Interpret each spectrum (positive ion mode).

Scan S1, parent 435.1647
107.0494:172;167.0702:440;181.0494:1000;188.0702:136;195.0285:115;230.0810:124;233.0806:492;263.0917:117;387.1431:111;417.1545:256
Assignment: Likely formula C22H26O9 ([M+H]+, ion C22H27O9+). Estimated probability 0.98. CE 27.5.
Chance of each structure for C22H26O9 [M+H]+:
  Ciwujiatone, COc1cc(C(=O)C2COC(c3cc(OC)c(O)c(OC)c3)C2CO)cc(OC)c1O (0.45)
  none of these (0.55)
Assigned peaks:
  m/z 107.0494 C7H7O+
  m/z 167.0702 C9H11O3+
  m/z 181.0494 C9H9O4+
  m/z 195.0285 C9H7O5+
  m/z 233.0806 C13H13O4+
  m/z 263.0917 C14H15O5+
  m/z 387.1431 C21H23O7+
  m/z 417.1545 C22H25O8+

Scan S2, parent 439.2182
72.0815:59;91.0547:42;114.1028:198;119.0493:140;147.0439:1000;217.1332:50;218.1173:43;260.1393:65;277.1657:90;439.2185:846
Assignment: Likely formula C20H30N4O7 ([M+H]+, ion C20H31N4O7+). Estimated probability 0.97. CE 27.5.
Chance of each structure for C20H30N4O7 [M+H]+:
  N=C(N)NCCCCNC(=O)C=Cc1ccc(OC2OC(CO)C(O)C(O)C2O)cc1 (in silico) (0.21)
  none of these (0.79)
Assigned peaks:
  m/z 72.0815 C4H10N+
  m/z 91.0547 C7H7+
  m/z 114.1028 C5H12N3+
  m/z 119.0493 C8H7O+
  m/z 147.0439 C9H7O2+
  m/z 217.1332 C13H17N2O+
  m/z 218.1173 C13H16NO2+
  m/z 260.1393 C14H18N3O2+
  m/z 277.1657 C14H21N4O2+
  m/z 439.2185 C20H31N4O7+ (precursor)

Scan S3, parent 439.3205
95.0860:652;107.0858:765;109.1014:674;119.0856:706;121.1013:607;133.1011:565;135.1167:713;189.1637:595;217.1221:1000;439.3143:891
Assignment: Level 3: related to the [M+H-H2O]+ ion of enoxolone, CC1(C(=O)O)CCC2(C)CCC3(C)C(=CC(=O)C4C5(C)CCC(O)C(C)(C)C5CCC43C)C2C1, with -CH2 (-14.0157 Da). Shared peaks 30, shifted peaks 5. Ion formula C29H43O3+. The link is tentative. CE 27.5.
Assigned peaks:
  m/z 95.0860 C7H11+
  m/z 107.0858 C8H11+
  m/z 109.1014 C8H13+
  m/z 119.0856 C9H11+
  m/z 121.1013 C9H13+
  m/z 133.1011 C10H13+
  m/z 135.1167 C10H15+
  m/z 189.1637 C14H21+

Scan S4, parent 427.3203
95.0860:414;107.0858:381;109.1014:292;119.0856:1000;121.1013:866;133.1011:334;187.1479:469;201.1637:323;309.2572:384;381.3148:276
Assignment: Level 3: related to the [M+H]+ ion of 3-Hydroxy-11-ursen-28,13-olide, CC1CCC23CCC4(C)C5(C)CCC6C(C)(C)C(O)CCC6(C)C5C=CC4(OC2=O)C3C1C, with -C2H4 (-28.0313 Da). 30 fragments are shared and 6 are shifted. Formula C28H42O3, [M+H]+. The scaffold is a hypothesis. CE 27.5.
Assigned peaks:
  m/z 95.0860 C7H11+
  m/z 107.0858 C8H11+
  m/z 109.1014 C8H13+
  m/z 119.0856 C9H11+
  m/z 121.1013 C9H13+
  m/z 133.1011 C10H13+
  m/z 187.1479 C14H19+
  m/z 201.1637 C15H21+
  m/z 381.3148 C27H41O+

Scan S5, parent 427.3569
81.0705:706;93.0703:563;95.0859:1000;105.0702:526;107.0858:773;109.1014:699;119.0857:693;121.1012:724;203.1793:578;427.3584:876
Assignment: The ion is C29H47O2+. Estimated probability 0.97. CE 27.5.
Assigned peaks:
  m/z 81.0705 C6H9+
  m/z 93.0703 C7H9+
  m/z 95.0859 C7H11+
  m/z 105.0702 C8H9+
  m/z 107.0858 C8H11+
  m/z 109.1014 C8H13+
  m/z 119.0857 C9H11+
  m/z 121.1012 C9H13+
  m/z 203.1793 C15H23+
  m/z 427.3584 C29H47O2+ (precursor)

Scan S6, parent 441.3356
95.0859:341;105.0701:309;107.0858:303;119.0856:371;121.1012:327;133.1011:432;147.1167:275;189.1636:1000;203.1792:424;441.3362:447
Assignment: The ion is C29H45O3+. Estimated probability 1.00. CE 27.5.
Assigned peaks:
  m/z 95.0859 C7H11+
  m/z 105.0701 C8H9+
  m/z 107.0858 C8H11+
  m/z 119.0856 C9H11+
  m/z 121.1012 C9H13+
  m/z 133.1011 C10H13+
  m/z 147.1167 C11H15+
  m/z 189.1636 C14H21+
  m/z 203.1792 C15H23+
  m/z 441.3362 C29H45O3+ (precursor)

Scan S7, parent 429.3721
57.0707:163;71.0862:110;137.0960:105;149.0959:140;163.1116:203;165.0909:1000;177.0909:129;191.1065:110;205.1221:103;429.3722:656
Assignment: The ion is C29H49O2+. Estimated probability 0.99. CE 27.5.
Chance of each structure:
  Cc1c(C)c2c(c(C)c1O)C=CC(C)(CCCC(C)CCCC(C)CCCC(C)C)O2 as [M+H]+ (0.12)
  Tocopherylquinone, CC1=C(C)C(=O)C(CCC(C)(O)CCCC(C)CCCC(C)CCCC(C)C)=C(C)C1=O as [M+H-H2O]+ (0.09)
  Cc1c(C)c2c(c(C)c1O)CCC(C)(CCCC(C)CCCC(C)CCCC(C)(C)O)O2 as [M+H-H2O]+ (0.04)
  13-hydroxy-alpha-tocopherol, Cc1c(C)c2c(c(C)c1O)CCC(C)(CCCC(C)CCCC(C)CCCC(C)CO)O2 as [M+H-H2O]+ (0.03)
  none of these (0.72)
Assigned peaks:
  m/z 57.0707 C4H9+
  m/z 71.0862 C5H11+
  m/z 137.0960 C9H13O+
  m/z 149.0959 C10H13O+
  m/z 163.1116 C11H15O+
  m/z 165.0909 C10H13O2+
  m/z 177.0909 C11H13O2+
  m/z 191.1065 C12H15O2+
  m/z 205.1221 C13H17O2+
  m/z 429.3722 C29H49O2+ (precursor)

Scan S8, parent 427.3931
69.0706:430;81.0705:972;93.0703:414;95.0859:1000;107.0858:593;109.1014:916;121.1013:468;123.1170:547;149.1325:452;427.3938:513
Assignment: Likely formula C30H50O ([M+H]+, ion C30H51O+). Class: Prenol lipids. Estimated probability 0.94. CE 27.5.
Chance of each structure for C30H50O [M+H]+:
  Friedelin, CC1C(=O)CCC2C1(C)CCC1C2(C)CCC2(C)C3CC(C)(C)CCC3(C)CCC12C (0.48)
  Germanicol, CC1(C)C=C2C3CCC4C5(C)CCC(O)C(C)(C)C5CCC4(C)C3(C)CCC2(C)CC1 (0.08)
  CC1C(=O)CCC2C1(C)CCC1(C)C3(C)CCC4(C)CCC(C)(C)CC4C3CCC21C (0.05)
  CC1CC(C)(C)CC2C1CCC1(C)C3CCC4(C)C(C)C(=O)CCC4C3(C)CCC21C (0.03)
  none of these (0.36)
Assigned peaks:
  m/z 69.0706 C5H9+
  m/z 81.0705 C6H9+
  m/z 93.0703 C7H9+
  m/z 95.0859 C7H11+
  m/z 107.0858 C8H11+
  m/z 109.1014 C8H13+
  m/z 121.1013 C9H13+
  m/z 123.1170 C9H15+
  m/z 149.1325 C11H17+
  m/z 427.3938 C30H51O+ (precursor)

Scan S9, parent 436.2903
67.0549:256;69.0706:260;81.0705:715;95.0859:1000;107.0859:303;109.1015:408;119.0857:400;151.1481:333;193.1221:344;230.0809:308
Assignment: Tentative composition C21H42NO8+. Estimated probability 0.89. CE 27.5.
Assigned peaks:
  m/z 67.0549 C5H7+
  m/z 69.0706 C5H9+
  m/z 81.0705 C6H9+
  m/z 95.0859 C7H11+
  m/z 107.0859 C8H11+
  m/z 109.1015 C8H13+
  m/z 119.0857 C9H11+
  m/z 151.1481 C11H19+
  m/z 193.1221 C12H17O2+

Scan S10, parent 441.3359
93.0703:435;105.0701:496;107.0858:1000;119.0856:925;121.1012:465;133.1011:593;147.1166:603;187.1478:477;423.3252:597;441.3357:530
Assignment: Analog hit: Asiatic Acid | CC1CCC2(C(=O)O)CCC3(C)C(=CCC4C5(C)CC(O)C(O)C(C)(CO)C5CCC43C)C2C1C | [M+H-H2O]+ | delta -30.0106 | -CH2O. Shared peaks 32, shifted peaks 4. That gives C29H45O3+. The link is tentative. CE 27.5.
Assigned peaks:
  m/z 93.0703 C7H9+
  m/z 105.0701 C8H9+
  m/z 107.0858 C8H11+
  m/z 119.0856 C9H11+
  m/z 121.1012 C9H13+
  m/z 133.1011 C10H13+
  m/z 147.1166 C11H15+
  m/z 187.1478 C14H19+
  m/z 423.3252 C29H43O2+
  m/z 441.3357 C29H45O3+ (precursor)

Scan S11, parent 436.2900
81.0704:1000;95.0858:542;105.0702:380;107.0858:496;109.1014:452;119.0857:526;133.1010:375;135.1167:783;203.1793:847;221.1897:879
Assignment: Likely formula C21H38O8 ([M+NH4]+, ion C21H42NO8+). Estimated probability 0.98. CE 27.5.
Assigned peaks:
  m/z 81.0704 C6H9+
  m/z 95.0858 C7H11+
  m/z 105.0702 C8H9+
  m/z 107.0858 C8H11+
  m/z 109.1014 C8H13+
  m/z 119.0857 C9H11+
  m/z 133.1010 C10H13+
  m/z 135.1167 C10H15+
  m/z 203.1793 C15H23+
  m/z 221.1897 C15H25O+

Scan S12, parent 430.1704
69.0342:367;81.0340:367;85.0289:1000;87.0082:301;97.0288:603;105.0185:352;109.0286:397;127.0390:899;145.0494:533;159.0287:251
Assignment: Likely formula C19H24O10 ([M+NH4]+, ion C19H28NO10+). Estimated probability 0.96. CE 27.5.
Chance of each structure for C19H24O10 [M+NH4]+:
  C=CCc1ccc(OC2OC(COC(=O)CC(=O)O)C(O)C(O)C2O)c(OC)c1 (0.26)
  none of these (0.74)
Assigned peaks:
  m/z 69.0342 C4H5O+
  m/z 81.0340 C5H5O+
  m/z 85.0289 C4H5O2+
  m/z 87.0082 C3H3O3+
  m/z 97.0288 C5H5O2+
  m/z 105.0185 C3H5O4+
  m/z 109.0286 C6H5O2+
  m/z 127.0390 C6H7O3+
  m/z 145.0494 C6H9O4+
  m/z 159.0287 C6H7O5+

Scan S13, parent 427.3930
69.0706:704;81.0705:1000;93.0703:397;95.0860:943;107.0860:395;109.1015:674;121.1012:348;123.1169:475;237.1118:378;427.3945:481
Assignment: Likely formula C30H50O ([M+H]+, ion C30H51O+). Estimated probability 0.92. CE 27.5.
Chance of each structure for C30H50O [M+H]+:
  Friedelin, CC1C(=O)CCC2C1(C)CCC1C2(C)CCC2(C)C3CC(C)(C)CCC3(C)CCC12C (0.48)
  Germanicol, CC1(C)C=C2C3CCC4C5(C)CCC(O)C(C)(C)C5CCC4(C)C3(C)CCC2(C)CC1 (0.08)
  CC1C(=O)CCC2C1(C)CCC1(C)C3(C)CCC4(C)CCC(C)(C)CC4C3CCC21C (0.05)
  CC1CC(C)(C)CC2C1CCC1(C)C3CCC4(C)C(C)C(=O)CCC4C3(C)CCC21C (0.03)
  none of these (0.36)
Assigned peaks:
  m/z 69.0706 C5H9+
  m/z 81.0705 C6H9+
  m/z 93.0703 C7H9+
  m/z 95.0860 C7H11+
  m/z 107.0860 C8H11+
  m/z 109.1015 C8H13+
  m/z 121.1012 C9H13+
  m/z 123.1169 C9H15+
  m/z 427.3945 C30H51O+ (precursor)

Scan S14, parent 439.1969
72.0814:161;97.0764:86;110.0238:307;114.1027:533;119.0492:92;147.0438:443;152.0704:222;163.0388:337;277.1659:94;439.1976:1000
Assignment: Likely formula C23H26N4O5 ([M+H]+, ion C23H27N4O5+). Estimated probability 0.91. CE 27.5.
Chance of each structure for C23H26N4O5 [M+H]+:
  NC(N)=NCCCCN(C(=O)C=Cc1ccc(O)cc1)C(=O)C=Cc1ccc(O)c(O)c1 (in silico) (0.11)
  none of these (0.89)
Assigned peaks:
  m/z 72.0814 C4H10N+
  m/z 97.0764 C5H9N2+
  m/z 110.0238 C5H4NO2+
  m/z 114.1027 C5H12N3+
  m/z 119.0492 C8H7O+
  m/z 147.0438 C9H7O2+
  m/z 152.0704 C8H10NO2+
  m/z 163.0388 C9H7O3+
  m/z 277.1659 C14H21N4O2+
  m/z 439.1976 C23H27N4O5+ (precursor)

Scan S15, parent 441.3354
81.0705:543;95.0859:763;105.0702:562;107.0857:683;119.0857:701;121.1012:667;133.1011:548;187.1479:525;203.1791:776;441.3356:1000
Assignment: The ion is C29H45O3+. Estimated probability 1.00. CE 27.5.
Assigned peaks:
  m/z 81.0705 C6H9+
  m/z 95.0859 C7H11+
  m/z 105.0702 C8H9+
  m/z 107.0857 C8H11+
  m/z 119.0857 C9H11+
  m/z 121.1012 C9H13+
  m/z 133.1011 C10H13+
  m/z 187.1479 C14H19+
  m/z 203.1791 C15H23+
  m/z 441.3356 C29H45O3+ (precursor)

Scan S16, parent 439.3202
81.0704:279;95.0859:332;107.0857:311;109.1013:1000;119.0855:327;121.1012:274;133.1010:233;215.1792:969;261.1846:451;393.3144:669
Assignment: The ion is C29H43O3+. Estimated probability 1.00. CE 27.5.
Assigned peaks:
  m/z 81.0704 C6H9+
  m/z 95.0859 C7H11+
  m/z 107.0857 C8H11+
  m/z 109.1013 C8H13+
  m/z 119.0855 C9H11+
  m/z 121.1012 C9H13+
  m/z 133.1010 C10H13+
  m/z 215.1792 C16H23+
  m/z 261.1846 C17H25O2+

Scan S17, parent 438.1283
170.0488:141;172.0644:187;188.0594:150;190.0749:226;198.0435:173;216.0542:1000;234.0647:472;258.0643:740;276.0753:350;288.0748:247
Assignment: Unassigned. CE 27.5.

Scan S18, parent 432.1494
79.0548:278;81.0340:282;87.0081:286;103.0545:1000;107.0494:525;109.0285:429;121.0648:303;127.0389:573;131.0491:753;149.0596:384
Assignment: Likely formula C18H22O11 ([M+NH4]+, ion C18H26NO11+). Estimated probability 0.99. CE 27.5.
Assigned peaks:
  m/z 79.0548 C6H7+
  m/z 81.0340 C5H5O+
  m/z 87.0081 C3H3O3+
  m/z 103.0545 C8H7+
  m/z 107.0494 C7H7O+
  m/z 109.0285 C6H5O2+
  m/z 121.0648 C8H9O+
  m/z 127.0389 C6H7O3+
  m/z 131.0491 C9H7O+
  m/z 149.0596 C9H9O2+

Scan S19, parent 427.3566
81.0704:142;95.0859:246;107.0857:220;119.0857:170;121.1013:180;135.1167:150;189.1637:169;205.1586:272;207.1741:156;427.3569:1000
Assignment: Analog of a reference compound (CC(=CCCC(C)C1CCC2(C)C3=CCC4C(C)(C)C(=O)CCC4(C)C3CCC12C)C(=O)O); mass difference -27.9949, -CO. 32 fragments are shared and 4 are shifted. Ion C29H47O2+, neutral C29H46O2. Treat the relationship as a lead only. CE 27.5.
Assigned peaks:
  m/z 81.0704 C6H9+
  m/z 95.0859 C7H11+
  m/z 107.0857 C8H11+
  m/z 119.0857 C9H11+
  m/z 121.1013 C9H13+
  m/z 135.1167 C10H15+
  m/z 189.1637 C14H21+
  m/z 205.1586 C14H21O+
  m/z 207.1741 C14H23O+
  m/z 427.3569 C29H47O2+ (precursor)

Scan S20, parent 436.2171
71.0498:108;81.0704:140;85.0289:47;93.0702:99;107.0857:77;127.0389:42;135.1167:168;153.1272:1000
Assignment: Likely formula C19H30O10 ([M+NH4]+, ion C19H34NO10+). Estimated probability 0.99. CE 27.5.
Assigned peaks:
  m/z 71.0498 C4H7O+
  m/z 81.0704 C6H9+
  m/z 85.0289 C4H5O2+
  m/z 93.0702 C7H9+
  m/z 107.0857 C8H11+
  m/z 127.0389 C6H7O3+
  m/z 135.1167 C10H15+
  m/z 153.1272 C10H17O+

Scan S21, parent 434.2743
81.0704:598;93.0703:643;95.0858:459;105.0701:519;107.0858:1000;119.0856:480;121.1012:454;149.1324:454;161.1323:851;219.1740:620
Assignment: The ion is C21H40NO8+. Estimated probability 0.99. CE 27.5.
Assigned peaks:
  m/z 81.0704 C6H9+
  m/z 93.0703 C7H9+
  m/z 95.0858 C7H11+
  m/z 105.0701 C8H9+
  m/z 107.0858 C8H11+
  m/z 119.0856 C9H11+
  m/z 121.1012 C9H13+
  m/z 149.1324 C11H17+
  m/z 161.1323 C12H17+
  m/z 219.1740 C15H23O+

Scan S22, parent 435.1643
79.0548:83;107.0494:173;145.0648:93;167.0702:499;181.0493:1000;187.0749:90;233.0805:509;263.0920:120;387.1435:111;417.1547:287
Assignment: Likely formula C22H26O9 ([M+H]+, ion C22H27O9+). Estimated probability 0.98. CE 27.5.
Chance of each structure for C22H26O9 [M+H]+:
  Ciwujiatone, COc1cc(C(=O)C2COC(c3cc(OC)c(O)c(OC)c3)C2CO)cc(OC)c1O (0.45)
  none of these (0.55)
Assigned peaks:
  m/z 79.0548 C6H7+
  m/z 107.0494 C7H7O+
  m/z 145.0648 C10H9O+
  m/z 167.0702 C9H11O3+
  m/z 181.0493 C9H9O4+
  m/z 187.0749 C12H11O2+
  m/z 233.0805 C13H13O4+
  m/z 263.0920 C14H15O5+
  m/z 387.1435 C21H23O7+
  m/z 417.1547 C22H25O8+

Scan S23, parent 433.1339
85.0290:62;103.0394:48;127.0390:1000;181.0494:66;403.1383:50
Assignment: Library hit: Licoagroside B; C18H24O12; [M+H]+; Cc1occc(=O)c1OC1OC(COC(=O)CC(C)(O)CC(=O)O)C(O)C(O)C1O. A positional isomer or stereoisomer could give the same spectrum. CE 27.5.
Assigned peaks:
  m/z 85.0290 C4H5O2+
  m/z 103.0394 C4H7O3+
  m/z 127.0390 C6H7O3+

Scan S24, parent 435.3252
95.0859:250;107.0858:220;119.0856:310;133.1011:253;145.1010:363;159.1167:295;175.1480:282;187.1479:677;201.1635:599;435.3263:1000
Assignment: The ion is C30H43O2+. Class: Prenol lipids. Estimated probability 1.00. CE 27.5.
Assigned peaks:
  m/z 95.0859 C7H11+
  m/z 107.0858 C8H11+
  m/z 119.0856 C9H11+
  m/z 133.1011 C10H13+
  m/z 145.1010 C11H13+
  m/z 159.1167 C12H15+
  m/z 175.1480 C13H19+
  m/z 187.1479 C14H19+
  m/z 201.1635 C15H21+
  m/z 435.3263 C30H43O2+ (precursor)

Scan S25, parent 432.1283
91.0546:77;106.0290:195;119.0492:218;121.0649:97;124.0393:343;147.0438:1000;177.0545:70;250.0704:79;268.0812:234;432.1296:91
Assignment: Likely formula C21H21NO9 ([M+H]+, ion C21H22NO9+). Estimated probability 0.91. CE 27.5.
Chance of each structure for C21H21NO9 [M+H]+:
  O=C(C=Cc1ccc(O)cc1)OC1OC(COC(=O)c2cccnc2)C(O)C(O)C1O (in silico) (0.15)
  O=C(C=Cc1ccc(O)cc1)OCC1OC(OC(=O)c2cccnc2)C(O)C(O)C1O (in silico) (0.04)
  none of these (0.81)
Assigned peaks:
  m/z 91.0546 C7H7+
  m/z 106.0290 C6H4NO+
  m/z 119.0492 C8H7O+
  m/z 121.0649 C8H9O+
  m/z 124.0393 C6H6NO2+
  m/z 147.0438 C9H7O2+
  m/z 177.0545 C10H9O3+
  m/z 250.0704 C12H12NO5+
  m/z 268.0812 C12H14NO6+
  m/z 432.1296 C21H22NO9+ (precursor)

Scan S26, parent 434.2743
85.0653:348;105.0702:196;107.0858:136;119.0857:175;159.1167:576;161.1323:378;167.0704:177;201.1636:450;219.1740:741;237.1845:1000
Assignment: The ion is C21H40NO8+. Estimated probability 0.99. CE 27.5.
Assigned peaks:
  m/z 85.0653 C5H9O+
  m/z 105.0702 C8H9+
  m/z 107.0858 C8H11+
  m/z 119.0857 C9H11+
  m/z 159.1167 C12H15+
  m/z 161.1323 C12H17+
  m/z 167.0704 C9H11O3+
  m/z 201.1636 C15H21+
  m/z 219.1740 C15H23O+
  m/z 237.1845 C15H25O2+

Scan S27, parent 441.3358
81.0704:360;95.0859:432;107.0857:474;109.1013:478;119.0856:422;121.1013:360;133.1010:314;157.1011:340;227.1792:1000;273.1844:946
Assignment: Level 3: related to the [M+H-H2O]+ ion of Asiatic Acid, CC1CCC2(C(=O)O)CCC3(C)C(=CCC4C5(C)CC(O)C(O)C(C)(CO)C5CCC43C)C2C1C, with -CH2O (-30.0106 Da). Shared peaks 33, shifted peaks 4. That gives C29H45O3+. The scaffold is a hypothesis. CE 27.5.
Assigned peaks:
  m/z 81.0704 C6H9+
  m/z 95.0859 C7H11+
  m/z 107.0857 C8H11+
  m/z 109.1013 C8H13+
  m/z 119.0856 C9H11+
  m/z 121.1013 C9H13+
  m/z 133.1010 C10H13+
  m/z 157.1011 C12H13+

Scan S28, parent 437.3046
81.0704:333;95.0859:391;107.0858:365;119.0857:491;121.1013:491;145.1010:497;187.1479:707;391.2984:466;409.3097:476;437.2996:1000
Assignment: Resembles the [M+H-H2O]+ spectrum of enoxolone (CC1(C(=O)O)CCC2(C)CCC3(C)C(=CC(=O)C4C5(C)CCC(O)C(C)(C)C5CCC43C)C2C1, m/z 453.3363); the precursor differs by -CH4. (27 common, 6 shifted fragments) That gives C29H41O3+. The scaffold is a hypothesis. CE 27.5.
Assigned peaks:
  m/z 81.0704 C6H9+
  m/z 95.0859 C7H11+
  m/z 107.0858 C8H11+
  m/z 119.0857 C9H11+
  m/z 121.1013 C9H13+
  m/z 145.1010 C11H13+
  m/z 187.1479 C14H19+

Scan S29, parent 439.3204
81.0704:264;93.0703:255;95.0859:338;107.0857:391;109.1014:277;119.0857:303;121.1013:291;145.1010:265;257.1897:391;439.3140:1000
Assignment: Level 3: related to the [M+H-H2O]+ ion of enoxolone, CC1(C(=O)O)CCC2(C)CCC3(C)C(=CC(=O)C4C5(C)CCC(O)C(C)(C)C5CCC43C)C2C1, with -CH2 (-14.0157 Da). 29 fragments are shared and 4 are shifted. Ion formula C29H43O3+. The scaffold is a hypothesis. CE 27.5.
Assigned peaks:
  m/z 81.0704 C6H9+
  m/z 93.0703 C7H9+
  m/z 95.0859 C7H11+
  m/z 107.0857 C8H11+
  m/z 109.1014 C8H13+
  m/z 119.0857 C9H11+
  m/z 121.1013 C9H13+
  m/z 145.1010 C11H13+

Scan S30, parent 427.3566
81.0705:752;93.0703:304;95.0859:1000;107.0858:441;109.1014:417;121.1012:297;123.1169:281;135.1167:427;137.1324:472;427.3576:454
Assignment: The ion is C29H47O2+. Estimated probability 0.97. CE 27.5.
Assigned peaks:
  m/z 81.0705 C6H9+
  m/z 93.0703 C7H9+
  m/z 95.0859 C7H11+
  m/z 107.0858 C8H11+
  m/z 109.1014 C8H13+
  m/z 121.1012 C9H13+
  m/z 123.1169 C9H15+
  m/z 135.1167 C10H15+
  m/z 137.1324 C10H17+
  m/z 427.3576 C29H47O2+ (precursor)

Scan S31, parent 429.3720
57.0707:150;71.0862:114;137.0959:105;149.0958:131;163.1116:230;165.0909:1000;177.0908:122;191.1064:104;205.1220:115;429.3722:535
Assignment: The ion is C29H49O2+. Class: Prenol lipids. Estimated probability 0.98. CE 27.5.
Chance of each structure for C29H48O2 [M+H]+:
  Cc1c(C)c2c(c(C)c1O)CCC(C)(C=CCC(C)CCCC(C)CCCC(C)C)O2 (0.26)
  none of these (0.74)
Assigned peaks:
  m/z 57.0707 C4H9+
  m/z 71.0862 C5H11+
  m/z 137.0959 C9H13O+
  m/z 149.0958 C10H13O+
  m/z 163.1116 C11H15O+
  m/z 165.0909 C10H13O2+
  m/z 177.0908 C11H13O2+
  m/z 191.1064 C12H15O2+
  m/z 205.1220 C13H17O2+
  m/z 429.3722 C29H49O2+ (precursor)

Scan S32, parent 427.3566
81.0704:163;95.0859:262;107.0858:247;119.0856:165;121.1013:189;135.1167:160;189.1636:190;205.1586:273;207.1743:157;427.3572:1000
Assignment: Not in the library, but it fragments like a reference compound (CC(=CCCC(C)C1CCC2(C)C3=CCC4C(C)(C)C(=O)CCC4(C)C3CCC12C)C(=O)O) offset by -27.9949 = -CO. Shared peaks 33, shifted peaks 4. Ion C29H47O2+, neutral C29H46O2. The scaffold is a hypothesis. CE 27.5.
Assigned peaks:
  m/z 81.0704 C6H9+
  m/z 95.0859 C7H11+
  m/z 107.0858 C8H11+
  m/z 119.0856 C9H11+
  m/z 121.1013 C9H13+
  m/z 135.1167 C10H15+
  m/z 189.1636 C14H21+
  m/z 205.1586 C14H21O+
  m/z 207.1743 C14H23O+
  m/z 427.3572 C29H47O2+ (precursor)

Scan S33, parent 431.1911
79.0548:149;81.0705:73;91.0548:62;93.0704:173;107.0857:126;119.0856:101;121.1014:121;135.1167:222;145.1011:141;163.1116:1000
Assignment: Likely formula C20H30O10 ([M+H]+, ion C20H31O10+). Estimated probability 0.79. CE 27.5.
Assigned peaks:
  m/z 79.0548 C6H7+
  m/z 81.0705 C6H9+
  m/z 91.0548 C7H7+
  m/z 93.0704 C7H9+
  m/z 107.0857 C8H11+
  m/z 119.0856 C9H11+
  m/z 121.1014 C9H13+
  m/z 135.1167 C10H15+
  m/z 145.1011 C11H13+
  m/z 163.1116 C11H15O+

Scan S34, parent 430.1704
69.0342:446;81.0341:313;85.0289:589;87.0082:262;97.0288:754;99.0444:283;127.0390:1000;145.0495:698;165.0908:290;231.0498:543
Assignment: Likely formula C19H24O10 ([M+NH4]+, ion C19H28NO10+). Estimated probability 0.98. CE 27.5.
Chance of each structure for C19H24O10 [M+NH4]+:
  C=CCc1ccc(OC2OC(COC(=O)CC(=O)O)C(O)C(O)C2O)c(OC)c1 (0.47)
  none of these (0.53)
Assigned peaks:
  m/z 69.0342 C4H5O+
  m/z 81.0341 C5H5O+
  m/z 85.0289 C4H5O2+
  m/z 87.0082 C3H3O3+
  m/z 97.0288 C5H5O2+
  m/z 99.0444 C5H7O2+
  m/z 127.0390 C6H7O3+
  m/z 145.0495 C6H9O4+
  m/z 165.0908 C10H13O2+
  m/z 231.0498 C9H11O7+

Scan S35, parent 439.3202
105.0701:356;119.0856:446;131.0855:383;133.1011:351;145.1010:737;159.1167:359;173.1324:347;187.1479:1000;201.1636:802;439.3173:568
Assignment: Unassigned. CE 27.5.

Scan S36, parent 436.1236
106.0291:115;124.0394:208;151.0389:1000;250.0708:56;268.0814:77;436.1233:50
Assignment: The ion is C20H22NO10+. Estimated probability 0.99. CE 27.5.
Assigned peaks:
  m/z 106.0291 C6H4NO+
  m/z 124.0394 C6H6NO2+
  m/z 151.0389 C8H7O3+
  m/z 250.0708 C12H12NO5+
  m/z 268.0814 C12H14NO6+
  m/z 436.1233 C20H22NO10+ (precursor)

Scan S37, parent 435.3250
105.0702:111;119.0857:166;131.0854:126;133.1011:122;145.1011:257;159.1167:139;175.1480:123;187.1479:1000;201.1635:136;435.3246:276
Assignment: The ion is C30H43O2+. Estimated probability 1.00. CE 27.5.
Assigned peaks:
  m/z 105.0702 C8H9+
  m/z 119.0857 C9H11+
  m/z 131.0854 C10H11+
  m/z 133.1011 C10H13+
  m/z 145.1011 C11H13+
  m/z 159.1167 C12H15+
  m/z 175.1480 C13H19+
  m/z 187.1479 C14H19+
  m/z 201.1635 C15H21+
  m/z 435.3246 C30H43O2+ (precursor)

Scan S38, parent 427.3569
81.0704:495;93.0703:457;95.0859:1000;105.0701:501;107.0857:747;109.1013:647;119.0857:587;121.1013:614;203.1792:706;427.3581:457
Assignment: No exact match. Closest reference: Allobetulin, CC1(C)CCC23CCC4(C)C(CCC5C6(C)CCC(O)C(C)(C)C6CCC54C)C2C1OC3 ([M+H]+ 443.3884), shifted by -16.0313 (-CH4). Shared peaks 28, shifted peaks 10. Ion C29H47O2+, neutral C29H46O2. CE 27.5.
Assigned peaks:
  m/z 81.0704 C6H9+
  m/z 93.0703 C7H9+
  m/z 95.0859 C7H11+
  m/z 105.0701 C8H9+
  m/z 107.0857 C8H11+
  m/z 109.1013 C8H13+
  m/z 119.0857 C9H11+
  m/z 121.1013 C9H13+
  m/z 203.1792 C15H23+
  m/z 427.3581 C29H47O2+ (precursor)

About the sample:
Study organism: Ziziphus jujuba
Mass spectrometer: Q Exactive
Data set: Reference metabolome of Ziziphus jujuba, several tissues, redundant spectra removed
